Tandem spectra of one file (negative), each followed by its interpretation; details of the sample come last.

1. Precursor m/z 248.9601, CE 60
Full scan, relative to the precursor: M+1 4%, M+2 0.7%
* 58.9915;54
* 60.9871;211
* 68.9958;999 [CF3- (loss of C3F3NaO4)]
* 112.9856;602 [C2F3O2- (loss of C2F3NaO2)]
* 154.9738;344 [C2F4NaO2- (loss of C2F2O2)]
Ion formula C4F6NaO4-; adduct and structure open. Another ion of the same compound would help confirm this. Elutes at 6.6 min.

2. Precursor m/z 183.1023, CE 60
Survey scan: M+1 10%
* 58.9888;87
* 64.0066;96
* 83.0502;136 [C5H7O- (loss of C5H8O2)]
* 98.0376;190
* 121.1020;280 [C9H13- (loss of CH2O3)]
* 124.0164;204
* 148.8699;104
* 183.1030;999 [C10H15O3- (precursor)]
Ion formula C10H15O3-; adduct and structure open. Elutes at 6.5 min.

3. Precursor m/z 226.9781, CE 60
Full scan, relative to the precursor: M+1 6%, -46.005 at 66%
* 68.9958;999 [CF3- (loss of C3HF3O4)]
* 78.9590;206
* 112.9856;360 [C2F3O2- (loss of C2HF3O2)]
* 136.9320;87
* 164.9269;43
Ion formula C4HF6O4-; adduct and structure open. Class: Carboxylic acids and derivatives. Elutes at 6.4 min.

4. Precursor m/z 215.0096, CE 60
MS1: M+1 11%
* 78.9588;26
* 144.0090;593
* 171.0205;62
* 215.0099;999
Ion C10H3N2O4-, likely [M-H]- of C10H4N2O4; structure open. Elutes at 6.2 min.
Possible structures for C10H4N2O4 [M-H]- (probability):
- 0.49 pyrrolo[3,4-f]isoindole-1,3,5,7-tetrone, O=c1[nH]c(=O)c2cc3c(=O)[nH]c(=O)c3cc12
- 0.11 pyrrolo[3,4-e]isoindole-1,3,6,8-tetrone, O=c1[nH]c(=O)c2c1ccc1c(=O)[nH]c(=O)c12
- 0.04 3,5-diiminofuro[3,4-f][2]benzofuran-1,7-dione, N=c1oc(=O)c2cc3c(=O)oc(=N)c3cc12
- 0.36 other

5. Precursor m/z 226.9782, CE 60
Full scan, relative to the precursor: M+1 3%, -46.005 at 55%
* 68.9958;999 [CF3- (loss of C3HF3O4)]
* 78.9591;219
* 112.9857;327 [C2F3O2- (loss of C2HF3O2)]
* 136.9323;78
Ion formula C4HF6O4-; adduct and structure open. Class: Carboxylic acids and derivatives. Elutes at 6.2 min.

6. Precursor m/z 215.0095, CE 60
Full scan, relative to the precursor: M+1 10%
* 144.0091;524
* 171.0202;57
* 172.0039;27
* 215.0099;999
Ion C10H3N2O4-, likely [M-H]- of C10H4N2O4; structure open. Elutes at 6.5 min.
Possible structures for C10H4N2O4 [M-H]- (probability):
- 0.49 pyrrolo[3,4-f]isoindole-1,3,5,7-tetrone, O=c1[nH]c(=O)c2cc3c(=O)[nH]c(=O)c3cc12
- 0.11 pyrrolo[3,4-e]isoindole-1,3,6,8-tetrone, O=c1[nH]c(=O)c2c1ccc1c(=O)[nH]c(=O)c12
- 0.04 3,5-diiminofuro[3,4-f][2]benzofuran-1,7-dione, N=c1oc(=O)c2cc3c(=O)oc(=N)c3cc12
- 0.36 other

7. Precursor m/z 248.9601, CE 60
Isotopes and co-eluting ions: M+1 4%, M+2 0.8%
* 58.9915;59
* 60.9871;218
* 68.9958;999 [CF3- (loss of C3F3NaO4)]
* 112.9856;584 [C2F3O2- (loss of C2F3NaO2)]
* 154.9738;290 [C2F4NaO2- (loss of C2F2O2)]
Ion formula C4F6NaO4-; adduct and structure open. Another ion of the same compound would help confirm this. Elutes at 6.5 min.

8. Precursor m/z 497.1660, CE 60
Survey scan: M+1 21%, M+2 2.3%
* 68.9958;78
* 69.0346;168 [C4H5O-]
* 97.0296;111 [C5H5O2-]
* 123.0087;262
* 124.0166;371 [C6H4O3-•]
* 125.0244;999 [C6H5O3-]
* 149.9957;364
* 168.0065;481 [C7H4O5-•]
* 169.0143;550 [C7H5O5-]
* 497.1675;535 [C23H29O12- (precursor)]
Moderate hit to cypellocarpin A, CC(C)(O)C1CC=C(C(=O)OCC2OC(Oc3cc(C(=O)O)cc(O)c3O)C(O)C(O)C2O)CC1; C23H30O12 as [M-H]-. The formula is firmer than the structure. Elutes at 6.8 min.

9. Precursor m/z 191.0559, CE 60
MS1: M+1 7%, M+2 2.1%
* 58.9589;63
* 59.0139;99 [C2H3O2- (loss of C5H8O4)]
* 63.0240;96
* 81.0345;92 [C5H5O- (loss of C2H6O5)]
* 85.0295;522 [C4H5O2- (loss of C3H6O4)]
* 87.0088;102 [C3H3O3- (loss of C4H8O3)]
* 93.0345;207 [C6H5O- (loss of CH6O5)]
* 102.9489;100
* 127.0401;70 [C6H7O3- (loss of CH2O2 + H2O)]
* 191.0563;999 [C7H11O6- (precursor)]
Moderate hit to Quinic acid, O=C(O)C1(O)CC(O)C(O)C(O)C1; C7H12O6 as [M-H]-. The formula is firmer than the structure. Elutes at 6.2 min.

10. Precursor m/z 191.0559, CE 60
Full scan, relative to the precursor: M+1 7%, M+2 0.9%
* 58.9590;61
* 59.0139;96 [C2H3O2- acetate or sugar cross-ring ion]
* 71.0139;42 [C3H3O2- (loss of C4H8O4)]
* 85.0295;503 [C4H5O2- (loss of C3H6O4)]
* 87.0087;89 [C3H3O3- (loss of C4H8O3)]
* 93.0346;184 [C6H5O- (loss of CH6O5)]
* 102.9489;119
* 109.0296;42 [C6H5O2- (loss of CH6O4)]
* 127.0401;64 [C6H7O3- (loss of CH2O2 + H2O)]
* 191.0563;999 [C7H11O6- (precursor)]
C7H12O6, seen as [M-H]-. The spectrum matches Quinic acid, O=C(O)C1(O)CC(O)C(O)C(O)C1 (MSI level 2). Isomers are not excluded. Elutes at 6.7 min.

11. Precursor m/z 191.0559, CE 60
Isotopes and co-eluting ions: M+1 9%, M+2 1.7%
* 58.9590;51
* 59.0138;99 [C2H3O2- acetate or sugar cross-ring ion]
* 71.0139;47 [C3H3O2- (loss of C4H8O4)]
* 85.0295;541 [C4H5O2- (loss of C3H6O4)]
* 87.0088;107 [C3H3O3- (loss of C4H8O3)]
* 93.0346;198 [C6H5O- (loss of CH6O5)]
* 102.9488;78
* 109.0294;49 [C6H5O2- (loss of CH6O4)]
* 127.0401;60 [C6H7O3- (loss of CH2O2 + H2O)]
* 191.0562;999 [C7H11O6- (precursor)]
Level 2: Quinic acid | C7H12O6 | [M-H]- | O=C(O)C1(O)CC(O)C(O)C(O)C1 No standard was run, so an isomer is possible. Elutes at 6.5 min.

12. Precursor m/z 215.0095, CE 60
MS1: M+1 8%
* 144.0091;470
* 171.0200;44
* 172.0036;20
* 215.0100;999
Ion C10H3N2O4-, likely [M-H]- of C10H4N2O4; structure open. Elutes at 6.4 min.
Possible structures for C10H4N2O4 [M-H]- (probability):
- 0.49 pyrrolo[3,4-f]isoindole-1,3,5,7-tetrone, O=c1[nH]c(=O)c2cc3c(=O)[nH]c(=O)c3cc12
- 0.11 pyrrolo[3,4-e]isoindole-1,3,6,8-tetrone, O=c1[nH]c(=O)c2c1ccc1c(=O)[nH]c(=O)c12
- 0.04 3,5-diiminofuro[3,4-f][2]benzofuran-1,7-dione, N=c1oc(=O)c2cc3c(=O)oc(=N)c3cc12
- 0.36 other

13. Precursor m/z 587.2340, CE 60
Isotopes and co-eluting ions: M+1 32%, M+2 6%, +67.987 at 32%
* 121.0294;171 [C7H5O2-]
* 122.0375;44
* 139.1132;58 [C9H15O-]
* 149.0244;357 [C8H5O3-]
* 150.0323;940 [C8H6O3-•]
* 164.0481;63
* 165.0558;999 [C9H9O3-]
* 183.1024;232 [C10H15O3-]
* 195.0660;120 [C10H11O4-]
Ion formula C27H39O14-; adduct and structure open. Elutes at 6.3 min.

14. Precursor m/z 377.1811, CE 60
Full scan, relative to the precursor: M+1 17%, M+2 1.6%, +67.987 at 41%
* 59.0138;438 [C2H3O2-]
* 68.9957;202
* 71.0139;490 [C3H3O2-]
* 85.0293;210 [C4H5O2-]
* 101.0248;185 [C4H5O3-]
* 137.0245;999 [C7H5O3-]
* 161.0457;272 [C6H9O5-]
* 182.0584;909 [C9H10O4-•]
* 197.0819;621 [C10H13O4- (loss of C7H16O5)]
* 331.1756;529 [C16H27O7- (loss of CH2O2)]
Ion formula C17H29O9-; adduct and structure open. Elutes at 6.6 min.

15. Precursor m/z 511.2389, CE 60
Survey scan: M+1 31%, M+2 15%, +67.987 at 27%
* 59.0139;999 [C2H3O2-]
* 68.9957;180
* 71.0138;438 [C3H3O2-]
* 73.0295;242 [C3H5O2-]
* 85.0294;160 [C4H5O2-]
* 89.0246;173 [C3H5O3-]
* 101.0245;372 [C4H5O3-]
* 113.0240;147 [C5H5O3-]
* 161.0455;174 [C6H9O5-]
* 465.2315;354
Ion formula C22H39O13-; adduct and structure open. Elutes at 6.6 min.

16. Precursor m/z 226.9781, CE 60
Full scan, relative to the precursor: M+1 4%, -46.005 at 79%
* 68.9958;999 [CF3- (loss of C3HF3O4)]
* 78.9590;279
* 112.9857;291 [C2F3O2- (loss of C2HF3O2)]
* 136.9321;99
Ion formula C4HF6O4-; adduct and structure open. Class: Carboxylic acids and derivatives. Elutes at 6.5 min.

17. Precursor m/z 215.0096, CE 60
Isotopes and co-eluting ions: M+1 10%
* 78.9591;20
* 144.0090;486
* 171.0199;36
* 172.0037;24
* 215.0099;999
Ion C10H3N2O4-, likely [M-H]- of C10H4N2O4; structure open. Elutes at 6.7 min.
Possible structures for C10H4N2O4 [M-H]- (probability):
- 0.49 pyrrolo[3,4-f]isoindole-1,3,5,7-tetrone, O=c1[nH]c(=O)c2cc3c(=O)[nH]c(=O)c3cc12
- 0.11 pyrrolo[3,4-e]isoindole-1,3,6,8-tetrone, O=c1[nH]c(=O)c2c1ccc1c(=O)[nH]c(=O)c12
- 0.04 3,5-diiminofuro[3,4-f][2]benzofuran-1,7-dione, N=c1oc(=O)c2cc3c(=O)oc(=N)c3cc12
- 0.36 other

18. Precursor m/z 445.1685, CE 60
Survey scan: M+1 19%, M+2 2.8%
* 68.9958;999 [CH2NaO2-]
* 75.0087;66 [C2H3O3-]
* 112.9856;432 [C2H2NaO4-]
* 119.0504;61 [C8H7O-]
Ion formula C18H30NaO11-; adduct and structure open. Another ion of the same compound would help confirm this. Elutes at 6.2 min.

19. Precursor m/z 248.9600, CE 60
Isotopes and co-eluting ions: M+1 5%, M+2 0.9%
* 58.9915;56
* 60.9872;219
* 68.9958;999 [CF3- (loss of C3F3NaO4)]
* 112.9856;618 [C2F3O2- (loss of C2F3NaO2)]
* 154.9738;333 [C2F4NaO2- (loss of C2F2O2)]
Ion formula C4F6NaO4-; adduct and structure open. Another ion of the same compound would help confirm this. Elutes at 6.7 min.

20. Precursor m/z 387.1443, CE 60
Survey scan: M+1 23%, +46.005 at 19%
* 59.0139;258 [C2H3O2-]
* 83.0139;245 [C4H3O2-]
* 109.0294;929 [C6H5O2-]
* 123.0452;701 [C7H7O2-]
* 125.0246;441 [C6H5O3-]
* 187.0406;241 [C11H7O3-]
* 205.0509;282 [C11H9O4- (loss of C10H14O3)]
* 245.0817;465 [C14H13O4- (loss of C7H10O3)]
* 289.0721;999 [C15H13O6- (loss of C6H10O)]
* 343.1186;226 [C19H19O6- (loss of C2H4O)]
Ion C21H23O7-, likely [M-H]- of C21H24O7; structure open. Elutes at 6.4 min.

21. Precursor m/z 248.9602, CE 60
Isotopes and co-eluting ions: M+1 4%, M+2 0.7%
* 58.9915;56
* 60.9871;227
* 68.9958;999 [CF3- (loss of C3F3NaO4)]
* 112.9856;602 [C2F3O2- (loss of C2F3NaO2)]
* 154.9738;320 [C2F4NaO2- (loss of C2F2O2)]
Ion formula C4F6NaO4-; adduct and structure open. Another ion of the same compound would help confirm this. Elutes at 6.3 min.

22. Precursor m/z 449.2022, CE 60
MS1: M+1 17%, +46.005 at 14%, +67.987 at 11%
* 59.0138;999 [C2H3O2-]
* 71.0137;126 [C3H3O2-]
* 135.0453;179 [C8H7O2-]
* 225.1501;172 [C13H21O3-]
* 227.1292;233 [C12H19O4-]
* 269.1400;392 [C14H21O5- (loss of C6H12O6)]
* 287.0568;183
* 287.1500;836 [C14H23O6- (loss of C6H10O5)]
* 301.9980;121
* 317.0206;149
Ion formula C20H33O11-; adduct and structure open. Elutes at 6.1 min.

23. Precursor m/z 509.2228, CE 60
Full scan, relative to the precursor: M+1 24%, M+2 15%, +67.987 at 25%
* 59.0139;999 [C2H3O2-]
* 71.0139;618 [C3H3O2-]
* 73.0295;278 [C3H5O2-]
* 89.0244;495 [C3H5O3-]
* 101.0245;408 [C4H5O3-]
* 119.0503;300 [C8H7O-]
* 149.0455;296 [C5H9O5-]
* 161.0459;233 [C6H9O5-]
* 331.1774;390
* 463.2192;358 [C21H35O11- (loss of CH2O2)]
Ion formula C22H37O13-; adduct and structure open. Elutes at 6.5 min.

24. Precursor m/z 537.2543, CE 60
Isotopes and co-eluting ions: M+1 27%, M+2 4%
* 59.0139;999 [C2H3O2-]
* 68.9958;359
* 71.0140;154 [C3H3O2-]
* 85.0294;95 [C4H5O2-]
* 112.9855;154
* 161.0452;79 [C6H9O5-]
* 227.1288;425 [C12H19O4-]
* 267.1094;183 [C10H19O8-]
* 519.2435;84 [C24H39O12- (loss of H2O)]
* 537.2560;114 [C24H41O13- (precursor)]
Ion C24H41O13-, likely [M-H]- of C24H42O13; structure open. Elutes at 6.4 min.

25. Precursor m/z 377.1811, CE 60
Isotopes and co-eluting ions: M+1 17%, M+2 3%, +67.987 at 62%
* 57.0346;282 [C3H5O-]
* 59.0138;828 [C2H3O2-]
* 68.9958;272
* 71.0138;999 [C3H3O2-]
* 73.0294;530 [C3H5O2-]
* 85.0296;519 [C4H5O2-]
* 101.0243;792 [C4H5O3-]
* 113.0244;347 [C5H5O3-]
* 161.0455;873 [C6H9O5-]
* 331.1771;667 [C16H27O7- (loss of CH2O2)]
Ion formula C17H29O9-; adduct and structure open. Elutes at 6.8 min.

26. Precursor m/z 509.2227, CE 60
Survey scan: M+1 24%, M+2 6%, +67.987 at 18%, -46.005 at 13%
* 59.0139;999 [C2H3O2-]
* 71.0139;832 [C3H3O2-]
* 73.0294;200 [C3H5O2-]
* 85.0295;356 [C4H5O2-]
* 89.0244;494 [C3H5O3-]
* 99.0087;179 [C4H3O3-]
* 101.0245;598 [C4H5O3-]
* 113.0244;205 [C5H5O3-]
* 161.0455;517 [C6H9O5-]
* 331.1758;654 [C16H27O7- (loss of C6H10O6)]
Ion formula C22H37O13-; adduct and structure open. Elutes at 6.7 min.

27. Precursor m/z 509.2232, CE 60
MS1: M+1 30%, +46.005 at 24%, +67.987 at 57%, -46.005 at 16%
* 59.0139;999 [C2H3O2-]
* 71.0139;716 [C3H3O2-]
* 73.0294;470 [C3H5O2-]
* 89.0245;296 [C3H5O3-]
* 101.0243;353 [C4H5O3-]
* 119.0500;590 [C8H7O-]
* 121.0298;350 [C7H5O2-]
* 161.0452;330 [C6H9O5-]
* 331.1763;768 [C16H27O7- (loss of C6H10O6)]
* 463.2184;578 [C21H35O11- (loss of CH2O2)]
Ion formula C22H37O13-; adduct and structure open. Elutes at 6.4 min.

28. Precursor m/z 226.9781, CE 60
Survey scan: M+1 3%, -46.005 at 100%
* 68.9958;999 [CF3- (loss of C3HF3O4)]
* 78.9591;309
* 102.9889;47
* 112.9856;310 [C2F3O2- (loss of C2HF3O2)]
* 130.9839;44
* 136.9322;114
* 164.9271;58
* 180.9224;52
Ion formula C4HF6O4-; adduct and structure open. Class: Carboxylic acids and derivatives. Elutes at 6.7 min.

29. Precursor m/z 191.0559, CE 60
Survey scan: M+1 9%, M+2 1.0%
* 58.9589;74
* 59.0139;94 [C2H3O2- acetate or sugar cross-ring ion]
* 81.0347;36 [C5H5O- (loss of C2H6O5)]
* 85.0295;523 [C4H5O2- (loss of C3H6O4)]
* 87.0088;100 [C3H3O3- (loss of C4H8O3)]
* 93.0346;195 [C6H5O- (loss of CH6O5)]
* 102.9487;127
* 109.0294;43 [C6H5O2- (loss of CH6O4)]
* 127.0401;73 [C6H7O3- (loss of CH2O2 + H2O)]
* 191.0562;999 [C7H11O6- (precursor)]
Quinic acid, C7H12O6, [M-H]-, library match (level 2). SMILES C(=O)(O)C1(O)CC(O)C(O)C(O)C1 A positional isomer or stereoisomer could give the same spectrum. Elutes at 6.4 min.

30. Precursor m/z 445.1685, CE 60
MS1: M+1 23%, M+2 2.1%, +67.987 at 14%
* 68.9958;999 [CH2NaO2-]
* 78.9591;121
* 96.9696;80
* 112.9856;382 [C2H2NaO4-]
Ion formula C18H30NaO11-; adduct and structure open. Another ion of the same compound would help confirm this. Elutes at 6.7 min.

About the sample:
Instrument: Thermo Q Exactive Orbitrap
Preparation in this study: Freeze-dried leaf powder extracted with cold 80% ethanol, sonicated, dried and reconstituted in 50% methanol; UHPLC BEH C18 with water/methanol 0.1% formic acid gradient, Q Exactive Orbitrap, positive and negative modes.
Run details: run type: pooled QC; method: negative mode; chromatography: Reversed phase; ACQUITY UPLC BEH C18 (100 x 2.1mm,1.7um); material: Plant
Title: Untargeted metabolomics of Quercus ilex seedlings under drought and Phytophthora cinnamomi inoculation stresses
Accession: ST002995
